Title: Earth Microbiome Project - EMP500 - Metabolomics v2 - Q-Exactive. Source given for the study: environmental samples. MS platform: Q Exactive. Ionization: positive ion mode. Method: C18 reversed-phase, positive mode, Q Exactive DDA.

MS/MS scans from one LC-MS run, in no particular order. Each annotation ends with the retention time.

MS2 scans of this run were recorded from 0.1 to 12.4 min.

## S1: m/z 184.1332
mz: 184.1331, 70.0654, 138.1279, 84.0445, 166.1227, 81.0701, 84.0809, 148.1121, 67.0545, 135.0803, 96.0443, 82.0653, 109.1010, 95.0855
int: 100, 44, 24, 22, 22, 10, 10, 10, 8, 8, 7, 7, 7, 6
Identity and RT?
Likely formula C10H17NO2 ([M+H]+, ion C10H18NO2+). RT 2.5 min.
Fragment ions: 184.1331 = precursor | 166.1227 = C10H16NO+ (H2O lost) | 148.1121 = C10H14N+ (2 H2O lost) | 138.1279 = C9H16N+ (CH2O2 lost) | 135.0803 = C9H11O+ (CH7NO lost) | 109.1010 = C8H13+ (C2H5NO2 lost) | 96.0443 = C5H6NO+ (C5H12O lost) | 95.0855 = C7H11+ (C3H7NO2 lost) | 84.0809 = C5H10N+ | 84.0445 = C4H6NO+ | 82.0653 = C5H8N+ | 81.0701 = C6H9+ | 70.0654 = C4H8N+ | 67.0545 = C5H7+

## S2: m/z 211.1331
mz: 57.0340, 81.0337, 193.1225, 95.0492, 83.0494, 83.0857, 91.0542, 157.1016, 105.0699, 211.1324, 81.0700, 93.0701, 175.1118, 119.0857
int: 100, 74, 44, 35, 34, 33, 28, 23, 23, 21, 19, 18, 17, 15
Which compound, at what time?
The ion is C12H19O3+. RT 3.6 min.
Chance of each structure for C12H18O3 [M+H]+: 2-furan-octanoic acid, O=C(O)CCCCCCCc1ccco1, p=34% | not listed, p=66%
Fragment ions: 211.1324 = precursor | 193.1225 = C12H17O2+ (H2O lost) | 175.1118 = C12H15O+ (2 H2O lost) | 157.1016 = C12H13+ (3 H2O lost) | 119.0857 = C9H11+ (C3H8O3 lost) | 105.0699 = C8H9+ | 95.0492 = C6H7O+ | 93.0701 = C7H9+ | 91.0542 = C7H7+ | 83.0857 = C6H11+ | 83.0494 = C5H7O+ | 81.0700 = C6H9+ | 81.0337 = C5H5O+ | 57.0340 = C3H5O+

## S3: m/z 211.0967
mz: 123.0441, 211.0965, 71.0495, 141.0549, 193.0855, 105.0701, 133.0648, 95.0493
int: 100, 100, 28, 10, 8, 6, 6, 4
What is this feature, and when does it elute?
The ion is C11H15O4+. RT 4.0 min.
Fragment ions: 211.0965 = precursor | 193.0855 = C11H13O3+ (H2O lost) | 141.0549 = C7H9O3+ (C4H6O lost) | 133.0648 = C9H9O+ (C2H6O3 lost) | 123.0441 = C7H7O2+ (C4H8O2 lost) | 105.0701 = C8H9+ | 95.0493 = C6H7O+ | 71.0495 = C4H7O+

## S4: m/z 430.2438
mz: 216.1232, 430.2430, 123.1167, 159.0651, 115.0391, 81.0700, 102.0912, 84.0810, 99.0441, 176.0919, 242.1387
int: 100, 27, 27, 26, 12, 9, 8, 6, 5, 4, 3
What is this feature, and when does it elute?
The ion is C21H36NO8+. Class: Carboxylic acids and derivatives. RT 3.2 min.
Fragment ions: 430.2430 = precursor | 216.1232 = C10H18NO4+ | 176.0919 = C7H14NO4+ | 159.0651 = C7H11O4+ | 123.1167 = C9H15+ | 115.0391 = C5H7O3+ | 102.0912 = C5H12NO+ | 99.0441 = C5H7O2+ | 84.0810 = C5H10N+ | 81.0700 = C6H9+

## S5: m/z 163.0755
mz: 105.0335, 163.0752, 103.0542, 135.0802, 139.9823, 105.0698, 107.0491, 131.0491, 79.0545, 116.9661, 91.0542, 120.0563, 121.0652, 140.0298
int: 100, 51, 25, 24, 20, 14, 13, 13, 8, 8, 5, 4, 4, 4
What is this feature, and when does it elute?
The ion is C10H11O2+. Possibly formed in the source. RT 3.4 min.
Fragment ions: 163.0752 = precursor | 135.0802 = C9H11O+ (CO lost) | 131.0491 = C9H7O+ (CH4O lost) | 107.0491 = C7H7O+ (C3H4O lost) | 105.0698 = C8H9+ (C2H2O2 lost) | 105.0335 = C7H5O+ (C3H6O lost) | 103.0542 = C8H7+ (C2H4O2 lost) | 91.0542 = C7H7+ (C3H4O2 lost) | 79.0545 = C6H7+ (C4H4O2 lost)

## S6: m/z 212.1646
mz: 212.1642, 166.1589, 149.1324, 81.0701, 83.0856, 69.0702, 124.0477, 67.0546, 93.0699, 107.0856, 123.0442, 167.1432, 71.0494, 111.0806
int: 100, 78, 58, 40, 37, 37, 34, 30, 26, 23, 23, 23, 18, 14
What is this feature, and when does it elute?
The ion is C12H22NO2+. RT 4.0 min.
Fragment ions: 212.1642 = precursor | 167.1432 = C11H19O+ (CH3NO lost) | 166.1589 = C11H20N+ (CH2O2 lost) | 149.1324 = C11H17+ (CH5NO2 lost) | 111.0806 = C7H11O+ | 107.0856 = C8H11+ | 93.0699 = C7H9+ | 83.0856 = C6H11+ | 81.0701 = C6H9+ | 71.0494 = C4H7O+ | 69.0702 = C5H9+ | 67.0546 = C5H7+

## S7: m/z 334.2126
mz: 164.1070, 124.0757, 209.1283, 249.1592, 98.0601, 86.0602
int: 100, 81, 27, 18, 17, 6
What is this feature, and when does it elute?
Likely formula C18H27N3O3 ([M+H]+, ion C18H28N3O3+). RT 2.8 min.
Chance of each structure for C18H27N3O3 [M+H]+: O=C1CCCN1C=CCC(CCN1CCCC1=O)N1CCCC1=O (in silico), p=7% | O=C1CCCN1C1CC(N2CCCC2=O)CC(N2CCCC2=O)C1 (in silico), p=3% | not listed, p=90%
Fragment ions: 249.1592 = C14H21N2O2+ (C4H7NO lost) | 209.1283 = C11H17N2O2+ | 164.1070 = C10H14NO+ | 124.0757 = C7H10NO+ | 98.0601 = C5H8NO+ | 86.0602 = C4H8NO+

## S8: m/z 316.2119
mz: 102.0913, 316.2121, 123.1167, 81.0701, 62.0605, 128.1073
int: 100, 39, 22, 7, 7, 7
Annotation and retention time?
Likely formula C16H29NO5 ([M+H]+, ion C16H30NO5+). Class: Fatty Acyls. RT 1.9 min.
Chance of each structure for C16H29NO5 [M+H]+: COC(=O)CCC(=O)OCCN1C(C)(C)CC(O)CC1(C)C, p=11% | CC1(C)CC(OC(=O)CCCC(=O)O)CC(C)(C)N1CCO (in silico), p=3% | COC(=O)CCC(=O)OC1CC(C)(C)N(CCO)C(C)(C)C1 (in silico), p=3% | not listed, p=83%
Fragment ions: 316.2121 = precursor | 128.1073 = C7H14NO+ | 123.1167 = C9H15+ | 102.0913 = C5H12NO+ | 81.0701 = C6H9+ | 62.0605 = C2H8NO+

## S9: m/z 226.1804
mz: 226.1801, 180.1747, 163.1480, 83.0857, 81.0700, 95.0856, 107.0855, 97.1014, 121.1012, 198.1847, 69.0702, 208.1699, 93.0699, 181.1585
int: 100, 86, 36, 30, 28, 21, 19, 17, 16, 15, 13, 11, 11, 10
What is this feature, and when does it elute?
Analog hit: FA 13:1;O2 | [M+H-H2O]+ | delta -0.9840 | +HN -O. That gives C13H24NO2+. Most simply O replaced by NH (such as acid to amide), position undetermined. The formula is firmer than the structure. RT 4.4 min.
Fragment ions: 226.1801 = precursor | 181.1585 = C12H21O+ (CH3NO lost) | 180.1747 = C12H22N+ (CH2O2 lost) | 163.1480 = C12H19+ (CH5NO2 lost) | 121.1012 = C9H13+ | 107.0855 = C8H11+ | 97.1014 = C7H13+ | 95.0856 = C7H11+ | 93.0699 = C7H9+ | 83.0857 = C6H11+ | 81.0700 = C6H9+ | 69.0702 = C5H9+

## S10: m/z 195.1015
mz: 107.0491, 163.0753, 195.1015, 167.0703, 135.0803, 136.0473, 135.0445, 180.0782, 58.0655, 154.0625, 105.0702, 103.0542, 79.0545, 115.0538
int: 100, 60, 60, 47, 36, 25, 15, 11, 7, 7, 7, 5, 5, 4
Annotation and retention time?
The ion is C11H15O3+. RT 2.3 min.
Fragment ions: 195.1015 = precursor | 180.0782 = C10H12O3+• | 167.0703 = C9H11O3+ (C2H4 lost) | 163.0753 = C10H11O2+ (CH4O lost) | 135.0803 = C9H11O+ (C2H4O2 lost) | 135.0445 = C8H7O2+ (C3H8O lost) | 115.0538 = C9H7+ (C2H8O3 lost) | 107.0491 = C7H7O+ (C4H8O2 lost) | 105.0702 = C8H9+ (C3H6O3 lost) | 103.0542 = C8H7+ (C3H8O3 lost) | 79.0545 = C6H7+

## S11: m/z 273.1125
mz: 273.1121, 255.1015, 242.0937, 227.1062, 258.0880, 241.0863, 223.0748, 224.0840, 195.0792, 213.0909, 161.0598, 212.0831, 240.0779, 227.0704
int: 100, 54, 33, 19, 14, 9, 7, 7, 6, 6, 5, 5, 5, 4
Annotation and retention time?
Likely formula C16H16O4 ([M+H]+, ion C16H17O4+). RT 3.6 min.
Fragment ions: 273.1121 = precursor | 258.0880 = C15H14O4+• | 255.1015 = C16H15O3+ (H2O lost) | 242.0937 = C15H14O3+• | 241.0863 = C15H13O3+ (CH4O lost) | 227.1062 = C15H15O2+ (CH2O2 lost) | 227.0704 = C14H11O3+ (C2H6O lost) | 224.0840 = C15H12O2+• | 223.0748 = C15H11O2+ (CH6O2 lost) | 213.0909 = C14H13O2+ (C2H4O2 lost) | 161.0598 = C10H9O2+

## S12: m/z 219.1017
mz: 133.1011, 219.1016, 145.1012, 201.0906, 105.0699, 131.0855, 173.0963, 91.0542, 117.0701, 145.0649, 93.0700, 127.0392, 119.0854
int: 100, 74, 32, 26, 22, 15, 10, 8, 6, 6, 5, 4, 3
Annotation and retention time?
The ion is C13H15O3+. RT 2.6 min.
Fragment ions: 219.1016 = precursor | 201.0906 = C13H13O2+ (H2O lost) | 173.0963 = C12H13O+ (CH2O2 lost) | 145.1012 = C11H13+ (C2H2O3 lost) | 145.0649 = C10H9O+ (C3H6O2 lost) | 133.1011 = C10H13+ (C3H2O3 lost) | 131.0855 = C10H11+ (C3H4O3 lost) | 127.0392 = C6H7O3+ (C7H8 lost) | 117.0701 = C9H9+ | 105.0699 = C8H9+ | 93.0700 = C7H9+ | 91.0542 = C7H7+

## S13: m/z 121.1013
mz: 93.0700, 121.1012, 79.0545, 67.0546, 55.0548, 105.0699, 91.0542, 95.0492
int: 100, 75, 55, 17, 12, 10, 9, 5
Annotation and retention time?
The ion is C9H13+. RT 3.8 min.
Fragment ions: 121.1012 = precursor | 105.0699 = C8H9+ (CH4 lost) | 93.0700 = C7H9+ (C2H4 lost) | 91.0542 = C7H7+ (C2H6 lost) | 79.0545 = C6H7+ (C3H6 lost) | 67.0546 = C5H7+ (C4H6 lost) | 55.0548 = C4H7+ (C5H6 lost)

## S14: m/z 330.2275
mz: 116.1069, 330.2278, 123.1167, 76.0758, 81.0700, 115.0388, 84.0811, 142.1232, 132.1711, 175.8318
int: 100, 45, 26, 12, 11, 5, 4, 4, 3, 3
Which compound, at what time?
Likely formula C17H31NO5 ([M+H]+, ion C17H32NO5+). RT 2.6 min.
Chance of each structure for C17H31NO5 [M+H]+: COCCN1C(C)(C)CC(OC(=O)CCCC(=O)O)CC1(C)C (in silico), p=9% | COCCN1C(C)(C)CC(OC(=O)CCC(=O)OC)CC1(C)C (in silico), p=6% | not listed, p=85%
Fragment ions: 330.2278 = precursor | 123.1167 = C9H15+ | 116.1069 = C6H14NO+ | 115.0388 = C5H7O3+ | 81.0700 = C6H9+ | 76.0758 = C3H10NO+

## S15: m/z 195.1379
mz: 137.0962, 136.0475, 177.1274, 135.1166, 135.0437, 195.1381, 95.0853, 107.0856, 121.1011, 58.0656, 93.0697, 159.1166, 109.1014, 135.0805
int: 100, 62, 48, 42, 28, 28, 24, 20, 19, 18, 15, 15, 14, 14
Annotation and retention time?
The ion is C12H19O2+. RT 2.9 min.
Fragment ions: 195.1381 = precursor | 177.1274 = C12H17O+ (H2O lost) | 159.1166 = C12H15+ (2 H2O lost) | 137.0962 = C9H13O+ (C3H6O lost) | 135.1166 = C10H15+ (C2H4O2 lost) | 135.0805 = C9H11O+ (C3H8O lost) | 121.1011 = C9H13+ (C3H6O2 lost) | 109.1014 = C8H13+ (C4H6O2 lost) | 107.0856 = C8H11+ (C4H8O2 lost) | 95.0853 = C7H11+ | 93.0697 = C7H9+

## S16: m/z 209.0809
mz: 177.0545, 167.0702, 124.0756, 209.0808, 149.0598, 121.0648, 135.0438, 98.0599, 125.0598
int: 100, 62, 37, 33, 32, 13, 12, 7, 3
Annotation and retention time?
The ion is C11H13O4+. RT 2.8 min.
Chance of each structure for C11H12O4 [M+H]+: methyl 2-methyl-5-[(E)-3-oxobut-1-enyl]furan-3-carboxylate, COC(=O)c1cc(C=CC(C)=O)oc1C, p=6% | methyl (Z)-3-(4-acetyl-5-methylfuran-2-yl)prop-2-enoate, COC(=O)C=Cc1cc(C(C)=O)c(C)o1, p=4% | not listed, p=90%
Fragment ions: 209.0808 = precursor | 177.0545 = C10H9O3+ (CH4O lost) | 167.0702 = C9H11O3+ (C2H2O lost) | 149.0598 = C9H9O2+ (C2H4O2 lost) | 135.0438 = C8H7O2+ (C3H6O2 lost) | 121.0648 = C8H9O+ (C3H4O3 lost)

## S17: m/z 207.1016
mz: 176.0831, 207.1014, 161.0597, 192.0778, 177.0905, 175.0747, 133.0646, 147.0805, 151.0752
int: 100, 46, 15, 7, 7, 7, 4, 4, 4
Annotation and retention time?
The ion is C12H15O3+. RT 2.9 min.
Fragment ions: 207.1014 = precursor | 177.0905 = C11H13O2+ (CH2O lost) | 176.0831 = C11H12O2+• | 175.0747 = C11H11O2+ (CH4O lost) | 161.0597 = C10H9O2+ (C2H6O lost) | 151.0752 = C9H11O2+ (C3H4O lost) | 147.0805 = C10H11O+ (C2H4O2 lost) | 133.0646 = C9H9O+ (C3H6O2 lost)

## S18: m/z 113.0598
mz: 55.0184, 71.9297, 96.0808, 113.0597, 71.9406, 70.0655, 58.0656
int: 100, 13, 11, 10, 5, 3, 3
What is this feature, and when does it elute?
The ion is C6H9O2+. RT 3.6 min.
Fragment ions: 113.0597 = precursor | 55.0184 = C3H3O+ (C3H6O lost)

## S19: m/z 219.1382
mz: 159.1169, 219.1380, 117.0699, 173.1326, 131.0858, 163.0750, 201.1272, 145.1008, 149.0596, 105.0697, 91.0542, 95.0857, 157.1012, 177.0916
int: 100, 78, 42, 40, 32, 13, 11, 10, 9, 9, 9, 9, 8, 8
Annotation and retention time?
The ion is C14H19O2+. RT 4.3 min.
Fragment ions: 219.1380 = precursor | 201.1272 = C14H17O+ (H2O lost) | 177.0916 = C11H13O2+ (C3H6 lost) | 173.1326 = C13H17+ (CH2O2 lost) | 163.0750 = C10H11O2+ (C4H8 lost) | 159.1169 = C12H15+ (C2H4O2 lost) | 157.1012 = C12H13+ (C2H6O2 lost) | 149.0596 = C9H9O2+ (C5H10 lost) | 145.1008 = C11H13+ (C3H6O2 lost) | 131.0858 = C10H11+ (C4H8O2 lost) | 117.0699 = C9H9+ | 105.0697 = C8H9+ | 95.0857 = C7H11+ | 91.0542 = C7H7+

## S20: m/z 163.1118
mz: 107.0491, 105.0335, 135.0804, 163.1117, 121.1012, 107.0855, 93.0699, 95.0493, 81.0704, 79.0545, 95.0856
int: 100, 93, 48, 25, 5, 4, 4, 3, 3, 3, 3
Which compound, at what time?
The ion is C11H15O+. RT 4.4 min.
Fragment ions: 163.1117 = precursor | 135.0804 = C9H11O+ (C2H4 lost) | 121.1012 = C9H13+ (C2H2O lost) | 107.0855 = C8H11+ (C3H4O lost) | 107.0491 = C7H7O+ (C4H8 lost) | 105.0335 = C7H5O+ (C4H10 lost)

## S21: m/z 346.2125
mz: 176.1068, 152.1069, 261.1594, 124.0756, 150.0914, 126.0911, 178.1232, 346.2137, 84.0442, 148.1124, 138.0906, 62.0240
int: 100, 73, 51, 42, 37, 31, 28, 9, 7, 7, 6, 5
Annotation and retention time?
Ion formula probably C19H28N3O3+. RT 2.5 min.
Fragment ions: 346.2137 = precursor | 261.1594 = C15H21N2O2+ (C4H7NO lost) | 178.1232 = C11H16NO+ | 176.1068 = C11H14NO+ | 152.1069 = C9H14NO+ | 150.0914 = C9H12NO+ | 148.1124 = C10H14N+ | 138.0906 = C8H12NO+ | 126.0911 = C7H12NO+ | 124.0756 = C7H10NO+ | 84.0442 = C4H6NO+ | 62.0240 = CH4NO2+

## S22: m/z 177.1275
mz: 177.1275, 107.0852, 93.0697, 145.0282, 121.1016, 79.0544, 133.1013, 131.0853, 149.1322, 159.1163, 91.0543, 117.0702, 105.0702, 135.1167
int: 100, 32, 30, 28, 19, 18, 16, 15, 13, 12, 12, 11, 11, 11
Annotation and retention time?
The ion is C12H17O+. RT 4.3 min.
Fragment ions: 177.1275 = precursor | 159.1163 = C12H15+ (H2O lost) | 149.1322 = C11H17+ (CO lost) | 135.1167 = C10H15+ (C2H2O lost) | 133.1013 = C10H13+ (C2H4O lost) | 131.0853 = C10H11+ (C2H6O lost) | 121.1016 = C9H13+ (C3H4O lost) | 117.0702 = C9H9+ (C3H8O lost) | 107.0852 = C8H11+ (C4H6O lost) | 105.0702 = C8H9+ (C4H8O lost) | 93.0697 = C7H9+ (C5H8O lost) | 91.0543 = C7H7+ (C5H10O lost) | 79.0544 = C6H7+ (C6H10O lost)

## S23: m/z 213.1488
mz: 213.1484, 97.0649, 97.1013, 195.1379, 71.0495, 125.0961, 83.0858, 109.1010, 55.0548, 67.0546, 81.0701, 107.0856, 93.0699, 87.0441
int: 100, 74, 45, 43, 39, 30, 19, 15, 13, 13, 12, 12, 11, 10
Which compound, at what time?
Level 3: related to the [M+H-H2O]+ ion of 12-Hydroxy lauric acid, O=C(O)CCCCCCCCCCCO, with +O -H2 (+13.9793 Da). That gives C12H21O3+. The link is tentative. RT 3.5 min.
Fragment ions: 213.1484 = precursor | 195.1379 = C12H19O2+ (H2O lost) | 125.0961 = C8H13O+ (C4H8O2 lost) | 109.1010 = C8H13+ | 107.0856 = C8H11+ | 97.1013 = C7H13+ | 97.0649 = C6H9O+ | 93.0699 = C7H9+ | 87.0441 = C4H7O2+ | 83.0858 = C6H11+ | 81.0701 = C6H9+ | 71.0495 = C4H7O+ | 67.0546 = C5H7+ | 55.0548 = C4H7+

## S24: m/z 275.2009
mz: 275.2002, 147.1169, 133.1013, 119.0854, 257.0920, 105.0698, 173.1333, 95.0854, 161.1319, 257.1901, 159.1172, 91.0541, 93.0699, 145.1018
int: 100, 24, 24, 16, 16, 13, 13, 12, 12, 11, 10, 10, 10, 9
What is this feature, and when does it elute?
The ion is C18H27O2+. Class: Fatty Acyls. RT 4.0 min.
Fragment ions: 275.2002 = precursor | 257.1901 = C18H25O+ (H2O lost) | 173.1333 = C13H17+ | 161.1319 = C12H17+ | 159.1172 = C12H15+ | 147.1169 = C11H15+ | 145.1018 = C11H13+ | 133.1013 = C10H13+ | 119.0854 = C9H11+ | 105.0698 = C8H9+ | 95.0854 = C7H11+ | 93.0699 = C7H9+ | 91.0541 = C7H7+

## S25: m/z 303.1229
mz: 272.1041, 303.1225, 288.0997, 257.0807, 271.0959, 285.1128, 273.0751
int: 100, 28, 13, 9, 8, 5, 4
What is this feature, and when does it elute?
Likely formula C17H18O5 ([M+H]+, ion C17H19O5+). RT 3.4 min.
Fragment ions: 303.1225 = precursor | 288.0997 = C16H16O5+• | 285.1128 = C17H17O4+ (H2O lost) | 272.1041 = C16H16O4+• | 271.0959 = C16H15O4+ (CH4O lost) | 257.0807 = C15H13O4+ (C2H6O lost)

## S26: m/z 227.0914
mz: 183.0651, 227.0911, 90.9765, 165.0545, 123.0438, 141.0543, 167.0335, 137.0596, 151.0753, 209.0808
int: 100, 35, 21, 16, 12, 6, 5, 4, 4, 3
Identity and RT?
Likely formula C11H14O5 ([M+H]+, ion C11H15O5+). RT 2.4 min.
Chance of each structure for C11H14O5 [M+H]+: pyrenocine B, COc1cc(=O)oc(C)c1C(=O)CC(C)O, p=28% | Isochlamydosporol, COc1cc(=O)oc2c1C(O)OC(C)C2C, p=9% | not listed, p=63%
Fragment ions: 227.0911 = precursor | 183.0651 = C9H11O4+ (C2H4O lost) | 167.0335 = C8H7O4+ (C3H8O lost) | 165.0545 = C9H9O3+ (C2H6O2 lost) | 141.0543 = C7H9O3+ (C4H6O2 lost) | 137.0596 = C8H9O2+ (C3H6O3 lost) | 123.0438 = C7H7O2+
